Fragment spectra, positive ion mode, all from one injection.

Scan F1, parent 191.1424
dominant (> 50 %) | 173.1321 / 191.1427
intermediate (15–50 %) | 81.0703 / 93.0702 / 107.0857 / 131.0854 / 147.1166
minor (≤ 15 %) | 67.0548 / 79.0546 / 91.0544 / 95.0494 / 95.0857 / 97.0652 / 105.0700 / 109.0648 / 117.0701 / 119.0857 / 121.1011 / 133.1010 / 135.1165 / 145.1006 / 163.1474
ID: The ion is C13H19O+. Estimated probability 1.00. Retention 8.2 min.
Peak assignments: 67.0548 = C5H7+ (loss of C8H12O); 79.0546 = C6H7+ (loss of C7H12O); 81.0703 = C6H9+ (loss of C7H10O); 91.0544 = C7H7+ (loss of C6H12O); 93.0702 = C7H9+ (loss of C6H10O); 95.0857 = C7H11+ (loss of C6H8O); 97.0652 = C6H9O+ (loss of C7H10); 105.0700 = C8H9+ (loss of C5H10O); 107.0857 = C8H11+ (loss of C5H8O); 109.0648 = C7H9O+ (loss of C6H10); 117.0701 = C9H9+ (loss of C4H10O); 119.0857 = C9H11+ (loss of C4H8O); 121.1011 = C9H13+ (loss of C4H6O); 131.0854 = C10H11+ (loss of C3H8O); 133.1010 = C10H13+ (loss of C3H6O); 145.1006 = C11H13+ (loss of C2H6O); 147.1166 = C11H15+ (loss of C2H4O); 163.1474 = C12H19+ (loss of CO); 173.1321 = C13H17+ (loss of H2O); 191.1427 = C13H19O+ precursor

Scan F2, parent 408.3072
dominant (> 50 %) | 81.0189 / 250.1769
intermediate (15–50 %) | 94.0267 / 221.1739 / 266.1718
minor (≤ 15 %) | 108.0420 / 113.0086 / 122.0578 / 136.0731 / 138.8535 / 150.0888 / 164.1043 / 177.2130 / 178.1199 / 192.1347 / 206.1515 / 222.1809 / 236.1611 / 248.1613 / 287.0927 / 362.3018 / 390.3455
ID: Unassigned. Retention 8.2 min.

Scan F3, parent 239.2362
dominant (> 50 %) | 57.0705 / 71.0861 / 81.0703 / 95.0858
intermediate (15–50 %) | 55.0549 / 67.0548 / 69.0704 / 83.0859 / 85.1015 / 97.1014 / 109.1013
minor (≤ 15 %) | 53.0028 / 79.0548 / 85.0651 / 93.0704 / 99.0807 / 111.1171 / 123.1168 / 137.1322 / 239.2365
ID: The ion is C16H31O+. Likely class: Fatty Acyls. Estimated probability 1.00. Retention 8.2 min.
Peak assignments: 55.0549 = C4H7+ (loss of C12H24O); 57.0705 = C4H9+ (loss of C12H22O); 67.0548 = C5H7+ (loss of C11H24O); 69.0704 = C5H9+ (loss of C11H22O); 71.0861 = C5H11+ (loss of C11H20O); 81.0703 = C6H9+ (loss of C10H22O); 83.0859 = C6H11+ (loss of C10H20O); 85.0651 = C5H9O+ (loss of C11H22); 85.1015 = C6H13+ (loss of C10H18O); 95.0858 = C7H11+ (loss of C9H20O); 97.1014 = C7H13+ (loss of C9H18O); 109.1013 = C8H13+ (loss of C8H18O); 123.1168 = C9H15+ (loss of C7H16O); 137.1322 = C10H17+ (loss of C6H14O); 239.2365 = C16H31O+ precursor

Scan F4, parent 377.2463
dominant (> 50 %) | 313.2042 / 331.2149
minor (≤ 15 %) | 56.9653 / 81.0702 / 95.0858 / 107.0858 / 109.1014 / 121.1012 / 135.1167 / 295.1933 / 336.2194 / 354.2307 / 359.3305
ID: No annotation. Retention 8.3 min.

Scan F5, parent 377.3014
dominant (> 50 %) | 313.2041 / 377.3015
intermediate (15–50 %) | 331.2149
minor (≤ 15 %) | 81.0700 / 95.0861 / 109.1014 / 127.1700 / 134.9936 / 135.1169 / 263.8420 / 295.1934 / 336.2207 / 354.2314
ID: Unassigned. Retention 8.3 min.

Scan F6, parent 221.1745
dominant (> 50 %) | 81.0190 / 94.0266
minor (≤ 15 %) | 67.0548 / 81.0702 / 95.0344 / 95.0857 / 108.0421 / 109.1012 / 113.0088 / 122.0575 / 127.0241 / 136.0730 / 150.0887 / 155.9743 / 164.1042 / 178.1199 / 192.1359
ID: No confident match or formula. Retention 8.3 min.

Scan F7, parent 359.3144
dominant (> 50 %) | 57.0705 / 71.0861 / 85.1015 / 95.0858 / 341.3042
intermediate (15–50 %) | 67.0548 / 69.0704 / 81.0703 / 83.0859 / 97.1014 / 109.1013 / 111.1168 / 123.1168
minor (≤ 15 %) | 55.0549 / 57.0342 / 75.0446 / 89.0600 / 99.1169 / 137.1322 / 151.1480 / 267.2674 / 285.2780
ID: C21H42O4, seen as [M+H]+: MG 18:0. Compound class: monoacylglycerol. Retention 8.3 min.
Peak assignments: 55.0549 = C4H7+; 57.0342 = C3H5O+; 57.0705 = C4H9+; 67.0548 = C5H7+; 69.0704 = C5H9+; 71.0861 = C5H11+; 75.0446 = C3H7O2+; 81.0703 = C6H9+; 83.0859 = C6H11+; 85.1015 = C6H13+; 95.0858 = C7H11+; 97.1014 = C7H13+; 99.1169 = C7H15+; 109.1013 = C8H13+; 111.1168 = C8H15+; 123.1168 = C9H15+; 137.1322 = C10H17+; 151.1480 = C11H19+

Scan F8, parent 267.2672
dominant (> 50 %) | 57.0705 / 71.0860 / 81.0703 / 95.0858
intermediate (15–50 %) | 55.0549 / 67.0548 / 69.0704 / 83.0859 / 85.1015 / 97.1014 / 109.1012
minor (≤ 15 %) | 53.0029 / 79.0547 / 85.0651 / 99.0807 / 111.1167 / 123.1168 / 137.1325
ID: The ion is C18H35O+. Likely class: Fatty Acyls. Estimated probability 1.00. Retention 8.3 min.
Peak assignments: 55.0549 = C4H7+; 57.0705 = C4H9+; 67.0548 = C5H7+; 69.0704 = C5H9+ (loss of C13H26O); 71.0860 = C5H11+ (loss of C13H24O); 81.0703 = C6H9+ (loss of C12H26O); 83.0859 = C6H11+ (loss of C12H24O); 85.1015 = C6H13+ (loss of C12H22O); 95.0858 = C7H11+ (loss of C11H24O); 97.1014 = C7H13+ (loss of C11H22O); 109.1012 = C8H13+ (loss of C10H22O); 111.1167 = C8H15+ (loss of C10H20O); 123.1168 = C9H15+ (loss of C9H20O)

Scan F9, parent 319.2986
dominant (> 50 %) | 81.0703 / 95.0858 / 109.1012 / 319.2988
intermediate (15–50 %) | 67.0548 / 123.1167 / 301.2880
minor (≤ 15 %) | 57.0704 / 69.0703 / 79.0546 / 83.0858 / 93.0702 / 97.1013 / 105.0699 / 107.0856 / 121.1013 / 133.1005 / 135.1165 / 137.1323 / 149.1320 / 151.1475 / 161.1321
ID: The ion is C22H39O+. Likely class: Fatty Acyls. Estimated probability 1.00. Retention 8.6 min.
Peak assignments: 57.0704 = C4H9+; 67.0548 = C5H7+; 69.0703 = C5H9+; 79.0546 = C6H7+; 81.0703 = C6H9+; 83.0858 = C6H11+; 93.0702 = C7H9+; 95.0858 = C7H11+; 97.1013 = C7H13+; 105.0699 = C8H9+; 107.0856 = C8H11+; 109.1012 = C8H13+; 121.1013 = C9H13+ (loss of C13H26O); 123.1167 = C9H15+ (loss of C13H24O); 133.1005 = C10H13+ (loss of C12H26O); 135.1165 = C10H15+ (loss of C12H24O); 137.1323 = C10H17+ (loss of C12H22O); 149.1320 = C11H17+ (loss of C11H22O); 151.1475 = C11H19+ (loss of C11H20O); 161.1321 = C12H17+ (loss of C10H22O); 319.2988 = C22H39O+ precursor

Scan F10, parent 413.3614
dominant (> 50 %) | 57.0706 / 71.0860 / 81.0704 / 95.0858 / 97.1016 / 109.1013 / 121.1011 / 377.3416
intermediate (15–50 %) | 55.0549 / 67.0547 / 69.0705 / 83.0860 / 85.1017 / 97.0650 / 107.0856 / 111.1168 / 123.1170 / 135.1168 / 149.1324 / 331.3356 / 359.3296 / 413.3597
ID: Ion C25H49O4+, likely [M+H]+ of C25H48O4; structure open. Likely class: Fatty Acyls. Estimated probability 0.99. Retention 8.7 min.
Candidates for C25H48O4 [M+H]+, with the chance of each: Pentacosanedioic acid, O=C(O)CCCCCCCCCCCCCCCCCCCCCCCC(=O)O, p=44%; 2,2,4-tri(propan-2-yl)hexadecanedioic acid, CC(C)C(CCCCCCCCCCCC(=O)O)CC(C(=O)O)(C(C)C)C(C)C, p=3%; something else, p=53%
Peak assignments: 55.0549 = C4H7+; 57.0706 = C4H9+; 67.0547 = C5H7+; 69.0705 = C5H9+; 71.0860 = C5H11+; 81.0704 = C6H9+; 83.0860 = C6H11+; 85.1017 = C6H13+; 95.0858 = C7H11+; 97.0650 = C6H9O+; 97.1016 = C7H13+; 107.0856 = C8H11+; 109.1013 = C8H13+; 111.1168 = C8H15+; 121.1011 = C9H13+; 123.1170 = C9H15+; 135.1168 = C10H15+; 149.1324 = C11H17+; 331.3356 = C24H43+ (loss of CH6O4); 377.3416 = C25H45O2+ (loss of 2 H2O); 413.3597 = C25H49O4+ precursor

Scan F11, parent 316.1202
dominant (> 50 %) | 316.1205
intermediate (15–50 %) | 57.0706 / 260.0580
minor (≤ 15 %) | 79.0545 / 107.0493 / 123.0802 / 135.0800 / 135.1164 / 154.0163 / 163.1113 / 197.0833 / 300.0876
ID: Putatively Bumetrizole (C17H18ClN3O, [M+H]+): Cc1cc(-n2nc3ccc(Cl)cc3n2)c(O)c(C(C)(C)C)c1. Compound class: Azoles. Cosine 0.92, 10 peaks. Retention 8.8 min.
Peak assignments: 57.0706 = C4H9+ (piece *C(C)(C)C); 79.0545 = C6H7+; 107.0493 = C7H7O+; 123.0802 = C8H11O+ (loss of C9H8ClN3); 135.0800 = C9H11O+ (loss of C8H8ClN3); 135.1164 = C10H15+ (loss of C7H4ClN3O); 154.0163 = C6H5ClN3+ (piece *n1nc2ccc(Cl)cc2n1); 163.1113 = C11H15O+ (piece *c1cc(C)cc(C(C)(C)C)c1O); 197.0833 = C10H14ClN2+ (loss of C7H5NO); 260.0580 = C13H11ClN3O+ (piece *c1cc(C)cc(-n2nc3ccc(Cl)cc3n2)c1O); 316.1205 = C17H19ClN3O+ precursor

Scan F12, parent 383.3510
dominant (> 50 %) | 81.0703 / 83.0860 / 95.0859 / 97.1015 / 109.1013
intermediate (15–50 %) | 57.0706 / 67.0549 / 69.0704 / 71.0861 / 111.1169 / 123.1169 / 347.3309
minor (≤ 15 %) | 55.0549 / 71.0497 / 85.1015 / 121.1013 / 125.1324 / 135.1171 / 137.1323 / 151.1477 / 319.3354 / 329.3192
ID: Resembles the [M+H]+ spectrum of FA 22:1 (m/z 339.3258); the precursor differs by +C2H4O. Ion C24H47O3+, neutral C24H46O3. Retention 8.8 min.
Peak assignments: 55.0549 = C4H7+; 57.0706 = C4H9+; 67.0549 = C5H7+; 69.0704 = C5H9+; 71.0497 = C4H7O+; 71.0861 = C5H11+; 81.0703 = C6H9+; 83.0860 = C6H11+; 85.1015 = C6H13+; 95.0859 = C7H11+; 97.1015 = C7H13+; 109.1013 = C8H13+; 111.1169 = C8H15+; 121.1013 = C9H13+; 123.1169 = C9H15+; 125.1324 = C9H17+; 135.1171 = C10H15+; 137.1323 = C10H17+; 151.1477 = C11H19+; 347.3309 = C24H43O+ (loss of 2 H2O)

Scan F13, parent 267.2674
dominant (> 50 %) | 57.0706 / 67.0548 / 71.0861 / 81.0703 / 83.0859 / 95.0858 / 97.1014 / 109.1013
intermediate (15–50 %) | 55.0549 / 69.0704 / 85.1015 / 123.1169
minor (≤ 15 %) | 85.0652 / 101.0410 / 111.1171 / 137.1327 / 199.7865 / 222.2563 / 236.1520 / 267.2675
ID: The ion is C18H35O+. Likely class: Fatty Acyls. Estimated probability 1.00. Retention 8.8 min.
Peak assignments: 55.0549 = C4H7+; 57.0706 = C4H9+; 67.0548 = C5H7+; 69.0704 = C5H9+ (loss of C13H26O); 71.0861 = C5H11+ (loss of C13H24O); 81.0703 = C6H9+ (loss of C12H26O); 83.0859 = C6H11+ (loss of C12H24O); 85.0652 = C5H9O+ (loss of C13H26); 85.1015 = C6H13+ (loss of C12H22O); 95.0858 = C7H11+ (loss of C11H24O); 97.1014 = C7H13+ (loss of C11H22O); 109.1013 = C8H13+ (loss of C10H22O); 111.1171 = C8H15+ (loss of C10H20O); 123.1169 = C9H15+ (loss of C9H20O); 137.1327 = C10H17+ (loss of C8H18O); 267.2675 = C18H35O+ precursor

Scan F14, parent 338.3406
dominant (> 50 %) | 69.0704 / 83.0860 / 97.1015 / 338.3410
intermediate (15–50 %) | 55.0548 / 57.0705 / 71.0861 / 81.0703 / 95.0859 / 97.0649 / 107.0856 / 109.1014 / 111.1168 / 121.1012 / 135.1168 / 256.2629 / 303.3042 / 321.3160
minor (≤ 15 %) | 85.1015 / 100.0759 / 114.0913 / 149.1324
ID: [M+H]+ of FA 22:1 amide, C22H43NO; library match, given at the level the spectrum supports. Belongs to fatty acid amide. Retention 9.0 min.
Peak assignments: 55.0548 = C4H7+; 57.0705 = C4H9+; 69.0704 = C5H9+; 71.0861 = C5H11+; 81.0703 = C6H9+; 83.0860 = C6H11+; 85.1015 = C6H13+; 95.0859 = C7H11+; 97.0649 = C6H9O+; 97.1015 = C7H13+; 100.0759 = C5H10NO+; 107.0856 = C8H11+; 109.1014 = C8H13+; 111.1168 = C8H15+; 114.0913 = C6H12NO+; 121.1012 = C9H13+; 135.1168 = C10H15+; 149.1324 = C11H17+ (loss of C11H27NO); 303.3042 = C22H39+ (loss of H2O + NH3); 321.3160 = C22H41O+ (loss of NH3); 338.3410 = C22H44NO+ precursor

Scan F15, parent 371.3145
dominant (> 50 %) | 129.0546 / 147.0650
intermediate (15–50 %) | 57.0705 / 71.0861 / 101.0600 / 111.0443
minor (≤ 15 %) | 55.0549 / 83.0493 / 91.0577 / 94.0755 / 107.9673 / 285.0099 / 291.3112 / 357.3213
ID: Di(2-ethylhexyl) adipate, C22H42O4, [M+H]+, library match (level 2). SMILES CCCCC(CC)COC(=O)CCCCC(=O)OCC(CC)CCCC. Belongs to Lipids and lipid-like molecules > Fatty Acyls. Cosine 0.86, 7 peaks. Retention 9.0 min.
Peak assignments: 55.0549 = C4H7+; 57.0705 = C4H9+ (piece *CCCC); 71.0861 = C5H11+; 101.0600 = C5H9O2+; 111.0443 = C6H7O2+; 129.0546 = C6H9O3+; 147.0650 = C6H11O4+

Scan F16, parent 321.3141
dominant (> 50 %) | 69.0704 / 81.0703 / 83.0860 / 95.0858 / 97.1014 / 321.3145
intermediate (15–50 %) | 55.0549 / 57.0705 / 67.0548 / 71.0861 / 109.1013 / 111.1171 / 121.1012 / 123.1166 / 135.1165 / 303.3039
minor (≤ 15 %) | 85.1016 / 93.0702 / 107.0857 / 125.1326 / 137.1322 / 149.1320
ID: The ion is C22H41O+. Likely class: Fatty Acyls. May be an in-source fragment. Estimated probability 1.00. Retention 9.0 min.
Peak assignments: 55.0549 = C4H7+; 57.0705 = C4H9+; 67.0548 = C5H7+; 69.0704 = C5H9+; 71.0861 = C5H11+; 81.0703 = C6H9+; 83.0860 = C6H11+; 85.1016 = C6H13+; 93.0702 = C7H9+; 95.0858 = C7H11+; 97.1014 = C7H13+; 107.0857 = C8H11+; 109.1013 = C8H13+; 111.1171 = C8H15+; 121.1012 = C9H13+; 123.1166 = C9H15+ (loss of C13H26O); 125.1326 = C9H17+ (loss of C13H24O); 135.1165 = C10H15+ (loss of C12H26O); 137.1322 = C10H17+ (loss of C12H24O); 149.1320 = C11H17+ (loss of C11H24O); 321.3145 = C22H41O+ precursor

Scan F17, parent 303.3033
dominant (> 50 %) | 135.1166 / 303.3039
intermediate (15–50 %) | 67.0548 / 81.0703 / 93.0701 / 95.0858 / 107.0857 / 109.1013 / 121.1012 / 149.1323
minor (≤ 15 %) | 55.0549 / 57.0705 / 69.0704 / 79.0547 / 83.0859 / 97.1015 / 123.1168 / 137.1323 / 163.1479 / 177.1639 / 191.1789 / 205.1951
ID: The ion is C22H39+. Estimated probability 0.98. Retention 9.1 min.
Candidates for C22H40O [M+H-H2O]+, with the chance of each: 2-ethyl-3-[(2Z,5Z)-octadeca-2,5-dienyl]oxirane, CCCCCCCCCCCCC=CCC=CCC1OC1CC, p=5%; CCC=CCC=CCC=CC(O)CCCCCCCCCCC (in silico), p=3%; 2-dodecyl-3-[(2Z,5Z)-octa-2,5-dienyl]oxirane, CCC=CCC=CCC1OC1CCCCCCCCCCCC, p=3%; something else, p=89%
Peak assignments: 55.0549 = C4H7+; 57.0705 = C4H9+; 67.0548 = C5H7+; 69.0704 = C5H9+; 79.0547 = C6H7+; 81.0703 = C6H9+; 83.0859 = C6H11+; 93.0701 = C7H9+; 95.0858 = C7H11+; 97.1015 = C7H13+; 107.0857 = C8H11+ (loss of C14H28); 109.1013 = C8H13+ (loss of C14H26); 121.1012 = C9H13+ (loss of C13H26); 123.1168 = C9H15+ (loss of C13H24); 135.1166 = C10H15+ (loss of C12H24); 137.1323 = C10H17+ (loss of C12H22); 149.1323 = C11H17+ (loss of C11H22); 163.1479 = C12H19+ (loss of C10H20); 177.1639 = C13H21+ (loss of C9H18); 191.1789 = C14H23+ (loss of C8H16); 205.1951 = C15H25+ (loss of C7H14); 303.3039 = C22H39+ precursor

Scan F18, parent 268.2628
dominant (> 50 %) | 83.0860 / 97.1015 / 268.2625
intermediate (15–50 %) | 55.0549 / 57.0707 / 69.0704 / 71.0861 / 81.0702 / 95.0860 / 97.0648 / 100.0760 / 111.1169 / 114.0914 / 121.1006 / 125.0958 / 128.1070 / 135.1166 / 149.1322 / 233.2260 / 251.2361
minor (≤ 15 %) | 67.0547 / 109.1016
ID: The ion is C17H34NO+. Likely class: Fatty Acyls. Estimated probability 1.00. Retention 9.1 min.
Peak assignments: 55.0549 = C4H7+; 57.0707 = C4H9+; 67.0547 = C5H7+; 69.0704 = C5H9+ (loss of C12H25NO); 71.0861 = C5H11+ (loss of C12H23NO); 81.0702 = C6H9+ (loss of C11H25NO); 83.0860 = C6H11+ (loss of C11H23NO); 95.0860 = C7H11+ (loss of C10H23NO); 97.0648 = C6H9O+ (loss of C11H25N); 97.1015 = C7H13+ (loss of C10H21NO); 100.0760 = C5H10NO+ (loss of C12H24); 109.1016 = C8H13+ (loss of C9H21NO); 111.1169 = C8H15+ (loss of C9H19NO); 114.0914 = C6H12NO+ (loss of C11H22); 121.1006 = C9H13+ (loss of C8H21NO); 125.0958 = C8H13O+ (loss of C9H21N); 128.1070 = C7H14NO+ (loss of C10H20); 135.1166 = C10H15+ (loss of C7H19NO); 233.2260 = C17H29+ (loss of H2O + NH3); 268.2625 = C17H34NO+ precursor

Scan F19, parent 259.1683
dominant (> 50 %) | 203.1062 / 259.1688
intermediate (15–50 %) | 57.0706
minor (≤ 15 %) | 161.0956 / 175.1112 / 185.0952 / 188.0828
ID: The ion is C17H23O2+. Estimated probability 0.99. Retention 10.0 min.
Peak assignments: 57.0706 = C4H9+; 175.1112 = C12H15O+ (loss of C5H8O); 188.0828 = C12H12O2+•; 203.1062 = C13H15O2+ (loss of C4H8); 259.1688 = C17H23O2+ precursor

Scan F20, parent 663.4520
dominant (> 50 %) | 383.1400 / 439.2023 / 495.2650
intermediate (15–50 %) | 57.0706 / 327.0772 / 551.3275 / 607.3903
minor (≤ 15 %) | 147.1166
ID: Unknown. Retention 10.5 min.

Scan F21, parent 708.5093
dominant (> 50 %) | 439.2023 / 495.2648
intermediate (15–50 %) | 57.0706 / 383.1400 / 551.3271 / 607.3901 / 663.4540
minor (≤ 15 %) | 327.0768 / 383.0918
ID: Unassigned. Retention 10.5 min.

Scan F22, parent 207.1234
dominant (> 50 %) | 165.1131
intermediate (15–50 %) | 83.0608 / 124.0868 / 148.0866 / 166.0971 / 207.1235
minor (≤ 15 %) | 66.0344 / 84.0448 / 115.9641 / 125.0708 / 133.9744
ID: The ion is C10H15N4O+. Estimated probability 1.00. Retention 11.7 min.
Peak assignments: 83.0608 = C4H7N2+ (loss of C6H8N2O); 84.0448 = C4H6NO+ (loss of C6H9N3); 124.0868 = C6H10N3+ (loss of C4H5NO); 148.0866 = C8H10N3+ (loss of C2H5NO); 165.1131 = C8H13N4+ (loss of C2H2O); 166.0971 = C8H12N3O+ (loss of C2H3N); 207.1235 = C10H15N4O+ precursor

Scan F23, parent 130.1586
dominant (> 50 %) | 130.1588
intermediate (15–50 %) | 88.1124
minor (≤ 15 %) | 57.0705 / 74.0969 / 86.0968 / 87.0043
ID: The ion is C8H20N+. Likely class: Organonitrogen compounds. Estimated probability 1.00. Retention 11.8 min.
Peak assignments: 57.0705 = C4H9+ (loss of C4H11N); 74.0969 = C4H12N+ (loss of C4H8); 88.1124 = C5H14N+ (loss of C3H6); 130.1588 = C8H20N+ precursor

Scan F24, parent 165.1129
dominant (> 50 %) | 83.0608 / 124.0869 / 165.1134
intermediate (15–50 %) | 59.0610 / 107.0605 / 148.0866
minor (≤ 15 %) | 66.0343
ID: The ion is C8H13N4+. Estimated probability 1.00. Retention 11.8 min.
Peak assignments: 59.0610 = C2H7N2+ (loss of C6H6N2); 83.0608 = C4H7N2+ (loss of C4H6N2); 107.0605 = C6H7N2+ (loss of C2H6N2); 124.0869 = C6H10N3+ (loss of C2H3N); 148.0866 = C8H10N3+ (loss of NH3); 165.1134 = C8H13N4+ precursor

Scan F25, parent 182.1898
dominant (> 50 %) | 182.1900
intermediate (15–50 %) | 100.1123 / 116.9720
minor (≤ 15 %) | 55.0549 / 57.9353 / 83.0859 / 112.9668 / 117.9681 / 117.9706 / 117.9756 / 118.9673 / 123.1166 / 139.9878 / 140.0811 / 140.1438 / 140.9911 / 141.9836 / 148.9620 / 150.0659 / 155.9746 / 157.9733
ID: The ion is C12H24N+. Likely class: Organonitrogen compounds. Estimated probability 0.95. Retention 11.8 min.
Peak assignments: 55.0549 = C4H7+ (loss of C8H17N); 83.0859 = C6H11+ (loss of C6H13N); 100.1123 = C6H14N+ (loss of C6H10); 123.1166 = C9H15+ (loss of C3H9N); 140.1438 = C9H18N+ (loss of C3H6); 182.1900 = C12H24N+ precursor

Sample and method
Organism: Homo sapiens
MS platform: Q Exactive
Extract: methanol-water (4:1)
Clinical group: Alzheimer's disease or chronic illness
Material: cerebrospinal fluid
Method: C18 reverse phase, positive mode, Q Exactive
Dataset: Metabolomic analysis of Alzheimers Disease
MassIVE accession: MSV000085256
